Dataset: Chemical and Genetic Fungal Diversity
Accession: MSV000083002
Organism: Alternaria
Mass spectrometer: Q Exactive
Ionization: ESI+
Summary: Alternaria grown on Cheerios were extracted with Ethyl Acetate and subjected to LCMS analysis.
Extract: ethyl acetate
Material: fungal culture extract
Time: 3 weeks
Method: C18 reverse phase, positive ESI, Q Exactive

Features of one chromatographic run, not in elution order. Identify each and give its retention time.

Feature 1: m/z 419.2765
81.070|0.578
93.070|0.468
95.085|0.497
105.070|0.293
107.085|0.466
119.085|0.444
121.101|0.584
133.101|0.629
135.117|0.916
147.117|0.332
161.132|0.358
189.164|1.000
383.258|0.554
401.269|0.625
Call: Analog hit: Deoxycholic acid | CC(CCC(=O)O)C1CCC2C3CCC4CC(O)CCC4(C)C3CC(O)C12C | [M+H-H2O]+ | delta +43.9898 | +CO2. That gives C25H39O5+. Treat the relationship as a lead only. Eluted at 5.2 min.
Fragment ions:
- 81.070 C6H9+
- 93.070 C7H9+
- 95.085 C7H11+
- 105.070 C8H9+
- 107.085 C8H11+
- 119.085 C9H11+
- 133.101 C10H13+
- 135.117 C10H15+
- 147.117 C11H15+
- 161.132 C12H17+
- 189.164 C14H21+
- 383.258 C25H35O3+ loss of 2 H2O
- 401.269 C25H37O4+ loss of H2O

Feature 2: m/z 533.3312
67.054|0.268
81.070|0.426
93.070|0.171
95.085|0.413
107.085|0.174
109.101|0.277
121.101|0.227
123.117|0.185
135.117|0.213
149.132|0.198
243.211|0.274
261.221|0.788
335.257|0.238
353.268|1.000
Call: Likely formula C27H48O10 ([M+H]+, ion C27H49O10+). Likely class: Fatty Acyls. Estimated probability 0.96. Eluted at 5.2 min.
Fragment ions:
- 67.054 C5H7+
- 81.070 C6H9+
- 93.070 C7H9+
- 95.085 C7H11+
- 107.085 C8H11+
- 109.101 C8H13+
- 123.117 C9H15+
- 135.117 C10H15+
- 149.132 C11H17+
- 243.211 C18H27+
- 261.221 C18H29O+
- 335.257 C21H35O3+
- 353.268 C21H37O4+

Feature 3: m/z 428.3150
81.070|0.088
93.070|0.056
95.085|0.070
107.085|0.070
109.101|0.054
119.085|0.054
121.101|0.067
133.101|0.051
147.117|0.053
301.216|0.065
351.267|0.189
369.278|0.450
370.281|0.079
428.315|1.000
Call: Composition C27H42NO3+; not identified further. Estimated probability 0.93. Eluted at 5.7 min.
Fragment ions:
- 81.070 C6H9+
- 93.070 C7H9+
- 95.085 C7H11+
- 107.085 C8H11+
- 109.101 C8H13+
- 119.085 C9H11+
- 133.101 C10H13+
- 147.117 C11H15+
- 301.216 C20H29O2+
- 351.267 C25H35O+ loss of C2H7NO2
- 369.278 C25H37O2+ loss of C2H5NO
- 428.315 precursor

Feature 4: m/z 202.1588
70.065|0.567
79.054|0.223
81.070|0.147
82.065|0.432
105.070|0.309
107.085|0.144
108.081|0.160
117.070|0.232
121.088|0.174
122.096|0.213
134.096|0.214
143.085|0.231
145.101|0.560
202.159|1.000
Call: Composition C14H20N+; not identified further. Estimated probability 0.99. Eluted at 4.5 min.
Fragment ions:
- 70.065 C4H8N+
- 79.054 C6H7+
- 81.070 C6H9+
- 82.065 C5H8N+
- 105.070 C8H9+ loss of C6H11N
- 107.085 C8H11+ loss of C6H9N
- 108.081 C7H10N+ loss of C7H10
- 117.070 C9H9+ loss of C5H11N
- 122.096 C8H12N+ loss of C6H8
- 134.096 C9H12N+ loss of C5H8
- 143.085 C11H11+ loss of C3H9N
- 145.101 C11H13+ loss of C3H7N
- 202.159 precursor

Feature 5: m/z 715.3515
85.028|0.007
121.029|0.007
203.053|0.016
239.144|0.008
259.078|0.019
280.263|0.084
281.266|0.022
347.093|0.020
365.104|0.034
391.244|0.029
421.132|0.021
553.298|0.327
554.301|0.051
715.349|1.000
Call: Likely formula C33H56O15 ([M+Na]+, ion C33H56NaO15+). Estimated probability 0.94. Eluted at 5.2 min.
Fragment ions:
- 203.053 C6H12NaO6+
- 259.078 C9H16NaO7+
- 365.104 C12H22NaO11+
- 391.244 C21H36NaO5+
- 553.298 C27H46NaO10+
- 715.349 precursor

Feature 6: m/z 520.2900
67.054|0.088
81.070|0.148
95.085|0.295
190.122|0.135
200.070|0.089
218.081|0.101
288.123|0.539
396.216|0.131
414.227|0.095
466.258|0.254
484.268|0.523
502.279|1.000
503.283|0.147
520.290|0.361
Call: Tentative composition C28H42NO8+. Estimated probability 0.78. Eluted at 4.8 min.
Fragment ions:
- 67.054 C5H7+
- 81.070 C6H9+
- 95.085 C7H11+
- 190.122 C12H16NO+
- 200.070 C12H10NO2+
- 218.081 C12H12NO3+
- 288.123 C16H18NO4+
- 414.227 C24H32NO5+
- 466.258 C28H36NO5+ loss of 3 H2O
- 484.268 C28H38NO6+ loss of 2 H2O
- 502.279 C28H40NO7+ loss of H2O
- 520.290 precursor

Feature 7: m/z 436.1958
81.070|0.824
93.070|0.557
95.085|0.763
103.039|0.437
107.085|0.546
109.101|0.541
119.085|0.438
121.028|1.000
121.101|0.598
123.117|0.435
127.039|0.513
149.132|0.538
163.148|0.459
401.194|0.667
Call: Composition C22H30NO8+; not identified further. Estimated probability 1.00. Eluted at 4.7 min.
Fragment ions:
- 81.070 C6H9+
- 93.070 C7H9+
- 95.085 C7H11+
- 103.039 C4H7O3+
- 107.085 C8H11+
- 109.101 C8H13+
- 119.085 C9H11+
- 121.028 C7H5O2+
- 123.117 C9H15+
- 127.039 C6H7O3+
- 149.132 C11H17+
- 163.148 C12H19+

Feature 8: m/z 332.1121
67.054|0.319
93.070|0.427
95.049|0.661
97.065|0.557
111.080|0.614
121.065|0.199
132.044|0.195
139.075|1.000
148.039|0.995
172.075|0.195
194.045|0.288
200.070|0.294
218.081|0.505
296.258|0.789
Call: Composition C17H18NO6+; not identified further. Estimated probability 0.98. Eluted at 4.4 min.
Fragment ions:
- 67.054 C5H7+
- 93.070 C7H9+
- 95.049 C6H7O+
- 97.065 C6H9O+
- 111.080 C7H11O+
- 121.065 C8H9O+
- 132.044 C8H6NO+
- 139.075 C8H11O2+
- 148.039 C8H6NO2+
- 172.075 C11H10NO+
- 194.045 C9H8NO4+
- 200.070 C12H10NO2+
- 218.081 C12H12NO3+

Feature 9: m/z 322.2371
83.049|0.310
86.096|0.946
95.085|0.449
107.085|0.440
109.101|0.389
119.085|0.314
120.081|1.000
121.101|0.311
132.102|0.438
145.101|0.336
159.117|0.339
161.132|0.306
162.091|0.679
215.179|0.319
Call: Likely formula C19H31NO3 ([M+H]+, ion C19H32NO3+). Estimated probability 0.84. Eluted at 4.3 min.
Fragment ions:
- 83.049 C5H7O+
- 86.096 C5H12N+
- 95.085 C7H11+
- 107.085 C8H11+
- 109.101 C8H13+
- 119.085 C9H11+
- 120.081 C8H10N+
- 132.102 C6H14NO2+
- 145.101 C11H13+
- 159.117 C12H15+
- 161.132 C12H17+
- 162.091 C10H12NO+
- 215.179 C16H23+

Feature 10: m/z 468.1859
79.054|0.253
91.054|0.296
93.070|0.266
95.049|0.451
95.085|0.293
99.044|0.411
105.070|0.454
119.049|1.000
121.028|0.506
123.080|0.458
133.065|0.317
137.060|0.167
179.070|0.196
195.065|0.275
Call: Likely formula C22H26O10 ([M+NH4]+, ion C22H30NO10+). Estimated probability 0.96. Eluted at 4.7 min.
Fragment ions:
- 79.054 C6H7+
- 91.054 C7H7+
- 93.070 C7H9+
- 95.049 C6H7O+
- 95.085 C7H11+
- 99.044 C5H7O2+
- 105.070 C8H9+
- 119.049 C8H7O+
- 121.028 C7H5O2+
- 123.080 C8H11O+
- 133.065 C9H9O+
- 137.060 C8H9O2+
- 179.070 C10H11O3+
- 195.065 C10H11O4+

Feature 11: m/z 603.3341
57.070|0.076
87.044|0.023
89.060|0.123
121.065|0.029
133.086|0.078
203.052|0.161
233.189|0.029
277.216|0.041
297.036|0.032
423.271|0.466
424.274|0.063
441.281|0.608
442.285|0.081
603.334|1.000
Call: Likely formula C28H52O12 ([M+Na]+, ion C28H52NaO12+). Estimated probability 0.93. Eluted at 6.7 min.
Fragment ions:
- 57.070 C4H9+
- 89.060 C4H9O2+
- 121.065 C8H9O+
- 133.086 C6H13O3+
- 203.052 C6H12NaO6+
- 233.189 C16H25O+
- 277.216 C18H29O2+
- 423.271 C22H40NaO6+
- 441.281 C22H42NaO7+
- 603.334 precursor

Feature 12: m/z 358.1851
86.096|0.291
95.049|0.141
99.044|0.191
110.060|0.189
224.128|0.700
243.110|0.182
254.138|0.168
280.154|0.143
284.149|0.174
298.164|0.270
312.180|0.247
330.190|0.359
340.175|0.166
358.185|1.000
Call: Composition C17H28NO7+; not identified further. Estimated probability 0.99. Eluted at 4.3 min.
Fragment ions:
- 86.096 C5H12N+
- 95.049 C6H7O+
- 99.044 C5H7O2+
- 110.060 C6H8NO+
- 224.128 C12H18NO3+
- 243.110 C11H17NO5+•
- 254.138 C13H20NO4+
- 280.154 C15H22NO4+ loss of C2H6O3
- 284.149 C14H22NO5+ loss of C3H6O2
- 298.164 C15H24NO5+ loss of C2H4O2
- 312.180 C16H26NO5+ loss of CH2O2
- 330.190 C16H28NO6+ loss of CO
- 340.175 C17H26NO6+ loss of H2O
- 358.185 precursor

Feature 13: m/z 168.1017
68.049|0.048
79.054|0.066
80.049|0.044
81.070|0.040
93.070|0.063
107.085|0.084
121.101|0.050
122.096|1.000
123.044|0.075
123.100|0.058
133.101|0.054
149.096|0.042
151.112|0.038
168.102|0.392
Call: Likely formula C9H13NO2 ([M+H]+, ion C9H14NO2+). Estimated probability 0.93. Eluted at 4.3 min.
Fragment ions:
- 68.049 C4H6N+
- 79.054 C6H7+ loss of C3H7NO2
- 80.049 C5H6N+ loss of C4H8O2
- 93.070 C7H9+ loss of C2H5NO2
- 107.085 C8H11+ loss of CH3NO2
- 122.096 C8H12N+ loss of CH2O2
- 123.044 C7H7O2+ loss of C2H7N
- 168.102 precursor

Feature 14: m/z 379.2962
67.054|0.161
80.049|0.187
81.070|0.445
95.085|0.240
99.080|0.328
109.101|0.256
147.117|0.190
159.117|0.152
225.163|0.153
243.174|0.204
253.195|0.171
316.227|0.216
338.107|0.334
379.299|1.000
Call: Composition C25H40NaO+; not identified further. Another ion of the same compound would help confirm this. Estimated probability 0.92. Eluted at 6.0 min.
Fragment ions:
- 67.054 C5H7+
- 81.070 C6H9+
- 95.085 C7H11+
- 99.080 C6H11O+
- 109.101 C8H13+
- 147.117 C11H15+
- 159.117 C12H15+
- 225.163 C17H21+
- 243.174 C17H23O+
- 253.195 C19H25+
- 379.299 precursor

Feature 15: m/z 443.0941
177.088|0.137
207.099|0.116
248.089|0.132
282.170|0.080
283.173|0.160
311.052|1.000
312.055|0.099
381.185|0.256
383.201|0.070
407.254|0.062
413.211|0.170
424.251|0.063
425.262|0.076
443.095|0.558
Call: Composition C20H20NaO10+; not identified further. Estimated probability 0.93. Eluted at 4.5 min.
Fragment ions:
- 177.088 C9H14NaO2+
- 311.052 C15H12NaO6+
- 443.095 precursor

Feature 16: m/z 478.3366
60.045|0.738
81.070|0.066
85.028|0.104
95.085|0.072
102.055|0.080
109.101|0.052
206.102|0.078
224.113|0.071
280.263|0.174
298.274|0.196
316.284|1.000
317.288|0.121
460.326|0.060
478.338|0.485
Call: Composition C24H48NO8+; not identified further. Likely class: Sphingolipids. Estimated probability 0.96. Eluted at 5.3 min.
Fragment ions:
- 60.045 C2H6NO+
- 81.070 C6H9+
- 85.028 C4H5O2+
- 95.085 C7H11+
- 102.055 C4H8NO2+
- 109.101 C8H13+
- 206.102 C8H16NO5+
- 224.113 C8H18NO6+
- 280.263 C18H34NO+
- 298.274 C18H36NO2+
- 316.284 C18H38NO3+
- 460.326 C24H46NO7+ loss of H2O
- 478.338 precursor

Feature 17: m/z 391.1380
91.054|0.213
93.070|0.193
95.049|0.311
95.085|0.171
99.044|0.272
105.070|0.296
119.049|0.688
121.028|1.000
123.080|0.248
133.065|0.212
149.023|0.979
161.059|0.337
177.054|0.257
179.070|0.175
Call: Composition C20H23O8+; not identified further. Estimated probability 0.95. Eluted at 4.7 min.
Fragment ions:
- 91.054 C7H7+
- 93.070 C7H9+
- 95.049 C6H7O+
- 95.085 C7H11+
- 99.044 C5H7O2+
- 105.070 C8H9+
- 119.049 C8H7O+
- 121.028 C7H5O2+
- 123.080 C8H11O+
- 133.065 C9H9O+
- 149.023 C8H5O3+
- 161.059 C10H9O2+
- 177.054 C10H9O3+
- 179.070 C10H11O3+
